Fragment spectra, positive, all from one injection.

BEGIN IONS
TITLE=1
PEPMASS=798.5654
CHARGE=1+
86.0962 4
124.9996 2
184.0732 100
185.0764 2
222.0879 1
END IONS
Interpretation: Lipid PC 36:4;O (C44H80NO9P, [M+H]+); chains and positions are not fixed. tR 5.7 min. CE 30.
Peak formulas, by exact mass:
  184.0732 C5H15NO4P+

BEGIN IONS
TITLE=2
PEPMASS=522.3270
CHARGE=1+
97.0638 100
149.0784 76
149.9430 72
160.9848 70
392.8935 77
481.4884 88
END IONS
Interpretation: Unassigned. tR 5.7 min. CE 30.

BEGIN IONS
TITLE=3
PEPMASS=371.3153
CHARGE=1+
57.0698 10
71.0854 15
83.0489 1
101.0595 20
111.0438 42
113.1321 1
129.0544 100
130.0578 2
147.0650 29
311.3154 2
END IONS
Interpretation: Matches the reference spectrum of Di(2-ethylhexyl) adipate. Formula C22H42O4, ion [M+H]+, structure CCCCC(CC)COC(=O)CCCCC(=O)OCC(CC)CCCC. tR 5.7 min. CE 30.
Peak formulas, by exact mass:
  147.0650 C6H11O4+
  129.0544 C6H9O3+
  111.0438 C6H7O2+
  101.0595 C5H9O2+
  83.0489 C5H7O+
  71.0854 C5H11+
  57.0698 C4H9+ (piece *CCCC)

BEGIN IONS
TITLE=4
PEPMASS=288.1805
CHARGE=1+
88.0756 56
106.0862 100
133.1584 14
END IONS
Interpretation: The ion is C14H26NO5+. tR 5.7 min. CE 30.
Peak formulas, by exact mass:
  106.0862 C4H12NO2+ loss of C10H14O3
  88.0756 C4H10NO+

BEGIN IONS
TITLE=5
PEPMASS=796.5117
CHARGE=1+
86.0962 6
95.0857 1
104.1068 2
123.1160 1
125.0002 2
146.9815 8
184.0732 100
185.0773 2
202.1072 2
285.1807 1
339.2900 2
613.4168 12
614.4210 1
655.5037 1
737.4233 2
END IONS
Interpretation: Ion C43H75NO10P+, likely [M+H]+ of C43H74NO10P; structure open. tR 5.7 min. CE 30.
Peak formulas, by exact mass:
  184.0732 C5H15NO4P+
  86.0962 C5H12N+

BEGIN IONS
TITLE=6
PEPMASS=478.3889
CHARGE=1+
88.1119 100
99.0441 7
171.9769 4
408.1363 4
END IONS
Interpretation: The ion is C29H52NO4+. Likely class: Steroids and steroid derivatives. tR 5.7 min. CE 30.
Peak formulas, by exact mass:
  99.0441 C5H7O2+
  88.1119 C5H14N+

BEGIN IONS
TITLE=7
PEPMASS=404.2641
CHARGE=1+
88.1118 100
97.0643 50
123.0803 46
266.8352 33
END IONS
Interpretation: The ion is C20H38NO7+. tR 5.7 min. CE 30.
Peak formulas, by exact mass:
  123.0803 C8H11O+
  97.0643 C6H9O+
  88.1118 C5H14N+

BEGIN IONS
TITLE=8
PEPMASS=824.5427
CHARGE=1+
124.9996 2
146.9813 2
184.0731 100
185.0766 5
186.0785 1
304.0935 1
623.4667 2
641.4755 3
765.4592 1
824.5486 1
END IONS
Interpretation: The ion is C45H79NO10P+. Likely class: Glycerophospholipids. tR 5.7 min. CE 30.
Peak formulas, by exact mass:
  824.5486 precursor
  184.0731 C5H15NO4P+

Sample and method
Source: Caenorhabditis elegans
Mass spectrometer: Thermo Orbitrap ID-X Tribrid
Method: positive mode lipidomics, C18
Medium: NGM plates with OP50, 51 mM NaCl
Genotype: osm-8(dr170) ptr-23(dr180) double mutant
Time: day 1 adult
Material: whole worms (day 1 adults)
Run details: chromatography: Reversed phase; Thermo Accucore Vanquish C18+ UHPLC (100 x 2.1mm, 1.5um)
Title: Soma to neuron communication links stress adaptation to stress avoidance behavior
